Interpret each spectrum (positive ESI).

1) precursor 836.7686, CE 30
67.055 : 22 C5H7+; 69.070 : 28 C5H9+; 71.086 : 62 C5H11+; 81.070 : 50 C6H9+; 83.086 : 69 C6H11+; 85.102 : 45 C6H13+
95.086 : 72 C7H11+; 97.101 : 41 C7H13+; 99.117 : 9 C7H15+; 109.101 : 54 C8H13+; 111.117 : 16 C8H15+; 121.101 : 24 C9H13+
123.117 : 32 C9H15+; 135.117 : 20 C10H15+; 137.132 : 21 C10H17+; 149.132 : 12 C11H17+; 151.148 : 11 C11H19+; 219.211 : 9 C16H27+
239.236 : 25; 313.273 : 25; 535.470 : 15; 537.487 : 12; 549.487 : 34; 551.501 : 41
563.503 : 100; 565.517 : 38; 577.516 : 12; 579.532 : 11
Identity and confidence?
Level 3: TG 49:1 | C52H98O6 | [M+NH4]+. tR 20.6 min.

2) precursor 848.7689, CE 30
67.055 : 26 C5H7+; 69.070 : 39 C5H9+; 71.086 : 63 C5H11+; 81.070 : 72 C6H9+; 83.086 : 71 C6H11+; 85.102 : 53 C6H13+
95.086 : 100 C7H11+; 97.101 : 54 C7H13+; 109.101 : 68 C8H13+; 111.117 : 22 C8H15+; 121.101 : 20 C9H13+; 123.117 : 38 C9H15+
133.101 : 12 C10H13+; 135.117 : 23 C10H15+; 137.132 : 21 C10H17+; 217.195 : 10 C16H25+; 237.221 : 32 C16H29O+; 239.236 : 31
265.253 : 15 C18H33O+; 302.795 : 25; 313.273 : 15; 341.304 : 12; 547.470 : 29; 549.486 : 63
551.503 : 10 C35H67O4+; 575.502 : 65; 577.517 : 77; 579.534 : 86
What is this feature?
Level 3: TG 50:2 | C53H98O6 | [M+NH4]+. tR 20.6 min.

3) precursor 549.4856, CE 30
55.055 : 21 C4H7+; 57.071 : 83 C4H9+; 62.090 : 13; 67.055 : 31 C5H7+; 69.070 : 76 C5H9+; 71.086 : 73 C5H11+
72.884 : 12; 81.070 : 70 C6H9+; 83.086 : 100 C6H11+; 85.101 : 58 C6H13+; 95.086 : 93 C7H11+; 97.101 : 77 C7H13+
109.101 : 54 C8H13+; 111.080 : 12 C7H11O+; 111.117 : 29 C8H15+; 121.101 : 63 C9H13+; 123.117 : 29 C9H15+; 135.117 : 34 C10H15+
137.132 : 14 C10H17+; 149.132 : 14 C11H17+; 151.148 : 11 C11H19+; 188.235 : 10; 219.209 : 11; 237.221 : 35
293.266 : 11; 302.787 : 25; 516.849 : 11; 549.487 : 57 C35H65O4+ precursor
What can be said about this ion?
Composition C35H65O4+; not identified further. Confidence 0.97. tR 20.6 min.

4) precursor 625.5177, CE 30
55.055 : 19 C4H7+; 57.071 : 29 C4H9+; 67.055 : 66 C5H7+; 69.070 : 65 C5H9+; 71.086 : 25 C5H11+; 79.055 : 42 C6H7+
81.070 : 100 C6H9+; 83.086 : 59 C6H11+; 91.055 : 43 C7H7+; 93.070 : 50 C7H9+; 95.086 : 93 C7H11+; 97.101 : 50 C7H13+
105.070 : 41 C8H9+; 107.086 : 37 C8H11+; 109.101 : 53 C8H13+; 111.117 : 19 C8H15+; 117.070 : 20 C9H9+; 119.086 : 47 C9H11+
121.101 : 47 C9H13+; 123.117 : 18 C9H15+; 131.085 : 24 C10H11+; 133.101 : 44 C10H13+; 135.117 : 45 C10H15+; 145.101 : 18 C11H13+
203.179 : 22; 265.252 : 19; 302.794 : 29; 339.288 : 87
Identity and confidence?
Composition C41H69O4+; not identified further. Confidence 0.99. tR 20.6 min.

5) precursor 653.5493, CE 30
57.071 : 66 C4H9+; 67.055 : 51 C5H7+; 69.070 : 36 C5H9+; 71.086 : 71 C5H11+; 79.055 : 26 C6H7+; 81.070 : 79 C6H9+
83.086 : 42 C6H11+; 85.102 : 53 C6H13+; 91.055 : 28 C7H7+; 93.070 : 37 C7H9+; 95.086 : 100 C7H11+; 97.101 : 24 C7H13+
105.070 : 26 C8H9+; 107.086 : 25 C8H11+; 109.101 : 54 C8H13+; 117.070 : 22 C9H9+; 119.086 : 28 C9H11+; 121.101 : 30 C9H13+
123.117 : 22 C9H15+; 131.085 : 40 C10H11+; 133.101 : 25 C10H13+; 135.117 : 20 C10H15+; 145.101 : 27 C11H13+; 147.117 : 16 C11H15+
159.117 : 26 C12H15+; 173.132 : 17 C13H17+; 341.283 : 23; 653.551 : 18 C43H73O4+ precursor
Which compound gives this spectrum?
Composition C43H73O4+; not identified further. Likely class: Glycerolipids. Confidence 0.91. tR 20.6 min.

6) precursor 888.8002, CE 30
67.055 : 43 C5H7+; 69.071 : 38 C5H9+; 71.086 : 39 C5H11+; 81.070 : 90 C6H9+; 83.086 : 63 C6H11+; 85.102 : 22 C6H13+
93.070 : 16 C7H9+; 95.086 : 100 C7H11+; 97.101 : 48 C7H13+; 107.086 : 18 C8H11+; 109.101 : 67 C8H13+; 111.117 : 19 C8H15+
121.101 : 37 C9H13+; 123.117 : 41 C9H15+; 135.117 : 43 C10H15+; 137.132 : 24 C10H17+; 149.132 : 19 C11H17+; 163.148 : 14 C12H19+
239.236 : 16; 265.252 : 24 C18H33O+; 302.791 : 25; 313.273 : 33; 339.288 : 23; 563.502 : 13
577.517 : 37; 589.518 : 47; 591.534 : 28; 615.534 : 27
Best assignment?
Lipid: TG 53:3 (C56H102O6, [M+NH4]+). tR 20.6 min.

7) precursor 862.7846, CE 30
67.055 : 31 C5H7+; 69.070 : 21 C5H9+; 71.086 : 61 C5H11+; 81.070 : 77 C6H9+; 83.086 : 50 C6H11+; 85.102 : 50 C6H13+
95.086 : 100 C7H11+; 97.101 : 36 C7H13+; 107.086 : 11 C8H11+; 109.101 : 58 C8H13+; 111.117 : 12 C8H15+; 121.101 : 31 C9H13+
123.117 : 45 C9H15+; 135.117 : 23 C10H15+; 137.132 : 23 C10H17+; 149.132 : 22 C11H17+; 151.148 : 11 C11H19+; 163.148 : 13 C12H19+
239.237 : 25 C16H31O+; 302.789 : 47; 313.273 : 45; 551.503 : 46 C35H67O4+; 561.486 : 12; 563.503 : 28
565.518 : 28; 575.502 : 30; 577.518 : 16; 589.517 : 53
What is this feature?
Level 3: TG 51:2 | C54H100O6 | [M+NH4]+. tR 20.6 min.

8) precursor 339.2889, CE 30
55.055 : 13 C4H7+; 57.034 : 24 C3H5O+; 57.071 : 24 C4H9+; 67.055 : 21 C5H7+; 69.070 : 50 C5H9+; 71.086 : 10 C5H11+
81.070 : 30 C6H9+; 83.086 : 50 C6H11+; 85.102 : 13 C6H13+; 93.070 : 6 C7H9+; 95.086 : 46 C7H11+; 97.102 : 33 C7H13+
107.086 : 13 C8H11+; 109.101 : 26 C8H13+; 111.081 : 7 C7H11O+; 111.117 : 17 C8H15+; 121.101 : 28 C9H13+; 123.117 : 7 C9H15+
135.117 : 20 C10H15+; 139.112 : 8 C9H15O+; 149.133 : 16 C11H17+; 163.148 : 6 C12H19+; 177.164 : 7 C13H21+; 241.116 : 6
302.788 : 8; 305.739 : 6; 318.767 : 7; 339.288 : 100 C21H39O3+ precursor
Identity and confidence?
Composition C21H39O3+; not identified further. Likely class: Glycerolipids. Confidence 1.00. May be an in-source fragment of scan 4. tR 20.7 min.

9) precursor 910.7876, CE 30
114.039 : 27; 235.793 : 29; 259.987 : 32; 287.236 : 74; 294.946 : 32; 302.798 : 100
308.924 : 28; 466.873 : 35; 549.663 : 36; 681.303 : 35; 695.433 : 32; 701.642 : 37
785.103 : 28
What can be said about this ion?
No confident match or formula. tR 20.7 min.

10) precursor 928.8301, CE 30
67.055 : 41 C5H7+; 69.070 : 43 C5H9+; 71.086 : 12 C5H11+; 81.070 : 80 C6H9+; 83.086 : 55 C6H11+; 93.070 : 17 C7H9+
95.086 : 100 C7H11+; 97.101 : 44 C7H13+; 107.086 : 20 C8H11+; 109.101 : 64 C8H13+; 111.117 : 26 C8H15+; 121.101 : 53 C9H13+
123.117 : 35 C9H15+; 135.117 : 52 C10H15+; 137.132 : 15 C10H17+; 147.117 : 10 C11H15+; 149.132 : 28 C11H17+; 151.148 : 13 C11H19+
163.148 : 11 C12H19+; 165.164 : 12 C12H21+; 247.241 : 16; 265.252 : 37; 291.267 : 11; 339.289 : 16
601.518 : 24; 603.534 : 52; 629.549 : 87; 631.564 : 23
Which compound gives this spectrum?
Level 3: TG 56:4 | C59H106O6 | [M+NH4]+. tR 20.7 min.

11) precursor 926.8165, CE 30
67.055 : 51 C5H7+; 69.070 : 39 C5H9+; 71.086 : 62 C5H11+; 81.070 : 93 C6H9+; 83.086 : 57 C6H11+; 85.102 : 49 C6H13+
91.054 : 52 C7H7+; 93.070 : 36 C7H9+; 95.086 : 98 C7H11+; 97.102 : 48 C7H13+; 105.070 : 44 C8H9+; 107.086 : 29 C8H11+
109.101 : 65 C8H13+; 117.070 : 32 C9H9+; 119.085 : 59 C9H11+; 121.101 : 57 C9H13+; 123.117 : 35 C9H15+; 131.085 : 36 C10H11+
133.101 : 76 C10H13+; 135.117 : 45 C10H15+; 147.116 : 37 C11H15+; 185.132 : 30 C14H17+; 203.179 : 100 C15H23+; 269.226 : 45
302.790 : 36; 339.288 : 55; 341.304 : 65; 605.550 : 76
Identity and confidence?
Ion C59H108NO6+, likely [M+NH4]+ of C59H104O6; structure open. Likely class: Glycerolipids. Confidence 0.97. tR 20.7 min.

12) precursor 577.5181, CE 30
55.055 : 22 C4H7+; 57.071 : 82 C4H9+; 67.055 : 41 C5H7+; 69.070 : 58 C5H9+; 71.086 : 70 C5H11+; 79.055 : 6 C6H7+
81.070 : 73 C6H9+; 83.086 : 72 C6H11+; 85.102 : 48 C6H13+; 93.070 : 11 C7H9+; 95.086 : 100 C7H11+; 97.102 : 50 C7H13+
107.086 : 12 C8H11+; 109.101 : 66 C8H13+; 111.117 : 19 C8H15+; 121.101 : 31 C9H13+; 123.117 : 21 C9H15+; 135.117 : 30 C10H15+
137.132 : 12 C10H17+; 149.132 : 13 C11H17+; 151.148 : 8 C11H19+; 153.127 : 6 C10H17O+; 165.164 : 9 C12H21+; 239.237 : 8 C16H31O+
247.242 : 9 C18H31+; 265.252 : 12 C18H33O+; 302.785 : 6; 577.518 : 23 C37H69O4+ precursor
What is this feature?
Composition C37H69O4+; not identified further. Likely class: Glycerolipids. Confidence 1.00. tR 20.8 min.

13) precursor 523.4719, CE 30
57.071 : 92 C4H9+; 62.083 : 8; 67.055 : 18 C5H7+; 69.070 : 34 C5H9+; 71.086 : 100 C5H11+; 81.070 : 46 C6H9+
83.086 : 34 C6H11+; 85.102 : 62 C6H13+; 95.086 : 73 C7H11+; 97.101 : 29 C7H13+; 99.117 : 9 C7H15+; 109.101 : 52 C8H13+
111.117 : 16 C8H15+; 123.117 : 24 C9H15+; 125.024 : 5 C6H5O3+; 129.001 : 5; 132.058 : 5; 137.132 : 13 C10H17+
170.852 : 5; 210.764 : 10; 210.773 : 39; 210.787 : 25; 211.205 : 16 C14H27O+; 239.237 : 8 C16H31O+
276.098 : 6; 302.793 : 16; 523.471 : 22 C33H63O4+ precursor
Best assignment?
Ion C33H63O4+, likely [M+H-H2O]+ of C33H64O5; structure open. Confidence 0.93. tR 20.8 min.

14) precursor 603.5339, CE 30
55.055 : 28 C4H7+; 57.071 : 24 C4H9+; 67.055 : 48 C5H7+; 69.070 : 77 C5H9+; 71.086 : 14 C5H11+; 79.055 : 11 C6H7+
81.070 : 71 C6H9+; 83.086 : 79 C6H11+; 85.102 : 7 C6H13+; 93.070 : 20 C7H9+; 95.086 : 100 C7H11+; 97.101 : 55 C7H13+
107.086 : 19 C8H11+; 109.101 : 54 C8H13+; 111.081 : 6 C7H11O+; 111.117 : 25 C8H15+; 121.101 : 54 C9H13+; 123.117 : 17 C9H15+
135.117 : 54 C10H15+; 137.132 : 9 C10H17+; 149.132 : 26 C11H17+; 151.148 : 8 C11H19+; 153.127 : 7 C10H17O+; 163.148 : 11 C12H19+
247.242 : 13 C18H31+; 265.252 : 20 C18H33O+; 302.791 : 9; 603.534 : 21 C39H71O4+ precursor
Best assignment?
Composition C39H71O4+; not identified further. Likely class: Glycerolipids. Confidence 1.00. Co-elutes with scan 10, which gives this ion as a fragment: possibly formed in the source. tR 20.8 min.

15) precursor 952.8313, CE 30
67.055 : 46 C5H7+; 69.070 : 30 C5H9+; 71.086 : 49 C5H11+; 79.055 : 27 C6H7+; 81.070 : 91 C6H9+; 83.086 : 57 C6H11+
85.102 : 58 C6H13+; 95.086 : 100 C7H11+; 97.102 : 50 C7H13+; 102.092 : 34; 105.070 : 29 C8H9+; 109.101 : 77 C8H13+
117.070 : 33 C9H9+; 119.086 : 33 C9H11+; 121.101 : 43 C9H13+; 123.117 : 43 C9H15+; 131.085 : 28 C10H11+; 133.101 : 54 C10H13+
135.117 : 30 C10H15+; 145.101 : 27 C11H13+; 147.117 : 30 C11H15+; 159.117 : 34 C12H15+; 175.148 : 25 C13H19+; 203.179 : 35 C15H23+
302.786 : 78; 605.549 : 44; 653.550 : 26 C43H73O4+; 704.410 : 27
Best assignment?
Composition C61H110NO6+; not identified further. Likely class: Glycerolipids. Confidence 1.00. tR 20.8 min.

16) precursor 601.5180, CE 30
55.055 : 13 C4H7+; 57.071 : 12 C4H9+; 67.055 : 63 C5H7+; 69.070 : 46 C5H9+; 71.086 : 10 C5H11+; 79.055 : 17 C6H7+
81.070 : 100 C6H9+; 83.086 : 52 C6H11+; 93.070 : 24 C7H9+; 95.086 : 96 C7H11+; 97.065 : 7 C6H9O+; 97.101 : 31 C7H13+
107.086 : 19 C8H11+; 109.101 : 55 C8H13+; 111.117 : 14 C8H15+; 119.086 : 11 C9H11+; 121.101 : 36 C9H13+; 123.117 : 23 C9H15+
133.101 : 11 C10H13+; 135.117 : 34 C10H15+; 137.133 : 13 C10H17+; 147.117 : 7 C11H15+; 149.132 : 15 C11H17+; 151.148 : 10 C11H19+
163.148 : 9 C12H19+; 265.252 : 8; 302.793 : 12; 601.519 : 13 C39H69O4+ precursor
Identity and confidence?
Composition C39H69O4+; not identified further. Likely class: Glycerolipids. Confidence 0.99. May be an in-source fragment of scan 10. tR 20.8 min.

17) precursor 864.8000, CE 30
67.055 : 23 C5H7+; 69.070 : 29 C5H9+; 71.086 : 42 C5H11+; 81.070 : 54 C6H9+; 83.086 : 62 C6H11+; 85.102 : 29 C6H13+
95.086 : 87 C7H11+; 97.101 : 49 C7H13+; 109.101 : 61 C8H13+; 111.117 : 22 C8H15+; 121.101 : 16 C9H13+; 123.117 : 33 C9H15+
125.132 : 7 C9H17+; 135.117 : 17 C10H15+; 137.132 : 15 C10H17+; 149.132 : 7 C11H17+; 151.148 : 10 C11H19+; 165.163 : 9 C12H21+
235.242 : 6 C17H31+; 239.236 : 22; 247.241 : 7; 265.252 : 20; 302.796 : 9; 313.273 : 8
327.288 : 5; 565.518 : 100; 577.518 : 84; 591.534 : 79
Annotation?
Level 3: TG 51:1 | C54H102O6 | [M+NH4]+. tR 20.8 min.

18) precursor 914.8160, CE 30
67.055 : 41 C5H7+; 69.070 : 29 C5H9+; 71.086 : 56 C5H11+; 79.055 : 19 C6H7+; 81.070 : 68 C6H9+; 83.086 : 41 C6H11+
85.102 : 38 C6H13+; 93.070 : 33 C7H9+; 95.086 : 100 C7H11+; 97.101 : 44 C7H13+; 107.086 : 42 C8H11+; 109.101 : 84 C8H13+
111.117 : 23 C8H15+; 119.086 : 22 C9H11+; 121.101 : 54 C9H13+; 123.117 : 49 C9H15+; 131.086 : 21 C10H11+; 135.117 : 36 C10H15+
159.117 : 22 C12H15+; 191.179 : 27 C14H23+; 203.179 : 23 C15H23+; 257.226 : 18; 302.784 : 16; 327.289 : 23
339.289 : 35; 341.304 : 26; 591.537 : 17 C38H71O4+; 605.547 : 42
Annotation?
Ion C58H108NO6+, likely [M+NH4]+ of C58H104O6; structure open. Likely class: Glycerolipids. Confidence 0.96. tR 20.8 min.

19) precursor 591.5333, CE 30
55.055 : 11 C4H7+; 57.071 : 40 C4H9+; 67.055 : 30 C5H7+; 69.070 : 47 C5H9+; 71.086 : 33 C5H11+; 79.055 : 5 C6H7+
81.070 : 72 C6H9+; 83.086 : 65 C6H11+; 85.065 : 4 C5H9O+; 85.102 : 22 C6H13+; 93.070 : 9 C7H9+; 95.086 : 100 C7H11+
97.101 : 53 C7H13+; 107.086 : 8 C8H11+; 109.101 : 55 C8H13+; 111.117 : 24 C8H15+; 121.101 : 24 C9H13+; 123.117 : 27 C9H15+
125.132 : 4; 135.117 : 20 C10H15+; 137.132 : 12 C10H17+; 149.132 : 10 C11H17+; 151.148 : 9 C11H19+; 165.163 : 5 C12H21+
247.241 : 5; 265.251 : 9; 302.786 : 5; 591.533 : 23 C38H71O4+ precursor
Which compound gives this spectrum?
Ion C38H71O4+, likely [M+H-H2O]+ of C38H72O5; structure open. Likely class: Glycerolipids. Confidence 0.96. tR 20.8 min.

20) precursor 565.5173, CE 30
55.055 : 8 C4H7+; 57.071 : 91 C4H9+; 62.095 : 4; 67.055 : 26 C5H7+; 69.070 : 34 C5H9+; 71.086 : 78 C5H11+
81.070 : 68 C6H9+; 83.086 : 61 C6H11+; 85.102 : 54 C6H13+; 95.086 : 100 C7H11+; 97.101 : 46 C7H13+; 99.081 : 5 C6H11O+
99.117 : 4; 109.101 : 66 C8H13+; 111.117 : 12 C8H15+; 113.133 : 5 C8H17+; 123.117 : 36 C9H15+; 125.132 : 5 C9H17+
129.848 : 3; 137.132 : 11 C10H17+; 151.148 : 8 C11H19+; 235.242 : 4; 239.237 : 9 C16H31O+; 282.279 : 12
302.796 : 6; 310.310 : 8; 552.994 : 3; 565.516 : 26 C36H69O4+ precursor
Annotation?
Composition C36H69O4+; not identified further. Likely class: Glycerolipids. Confidence 0.93. Possibly an in-source product of scan 17. tR 20.8 min.

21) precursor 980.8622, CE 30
69.070 : 47 C5H9+; 71.086 : 15 C5H11+; 79.055 : 19 C6H7+; 81.070 : 76 C6H9+; 83.086 : 63 C6H11+; 91.055 : 16 C7H7+
93.070 : 30 C7H9+; 95.086 : 100 C7H11+; 97.101 : 45 C7H13+; 105.070 : 29 C8H9+; 107.086 : 30 C8H11+; 109.101 : 57 C8H13+
111.117 : 24 C8H15+; 119.086 : 23 C9H11+; 121.101 : 76 C9H13+; 123.117 : 24 C9H15+; 131.085 : 21 C10H11+; 133.101 : 17 C10H13+
135.117 : 59 C10H15+; 145.101 : 14 C11H13+; 147.117 : 13 C11H15+; 149.132 : 23 C11H17+; 247.242 : 16; 265.252 : 42
339.289 : 20; 343.299 : 41; 603.533 : 51; 681.581 : 48
What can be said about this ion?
triacylglycerol; TG 60:6; C63H110O6; [M+NH4]+. Only the total of carbons and double bonds is known. tR 20.8 min.

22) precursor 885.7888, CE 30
67.055 : 46 C5H7+; 69.070 : 34 C5H9+; 71.086 : 61; 81.070 : 86 C6H9+; 83.086 : 74 C6H11+; 85.102 : 35
93.070 : 18; 95.086 : 100 C7H11+; 97.101 : 52 C7H13+; 107.086 : 18; 109.101 : 70 C8H13+; 111.117 : 26 C8H15+
121.101 : 39 C9H13+; 123.117 : 35 C9H15+; 133.101 : 14; 135.117 : 26 C10H15+; 137.132 : 19; 149.132 : 17 C11H17+
151.148 : 16; 175.148 : 15; 302.798 : 21; 313.273 : 28; 317.285 : 16; 339.289 : 17
341.305 : 19; 573.524 : 14; 601.515 : 16; 629.550 : 15
Identity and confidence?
[M+H]+ of C57H104O6. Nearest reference: TG 54:3; the fit is partial. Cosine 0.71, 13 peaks. tR 20.9 min.

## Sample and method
Mass spectrometer: Thermo Q Exactive HF-X Orbitrap
Preparation in this study: Cells treated 24 h, MTBE/methanol lipid extraction with SPLASH LIPIDOMIX internal standard; reversed phase C30 LC, Q Exactive HF-X, polarity switching, MS 200-1400 m/z.
Run type: pooled QC
Method: data-dependent MS2, positive mode
Sample metadata: chromatography: Reversed phase; Thermo Accucore C30 (150 x 2.1mm,2.6um); material: Hep3B Cells
Data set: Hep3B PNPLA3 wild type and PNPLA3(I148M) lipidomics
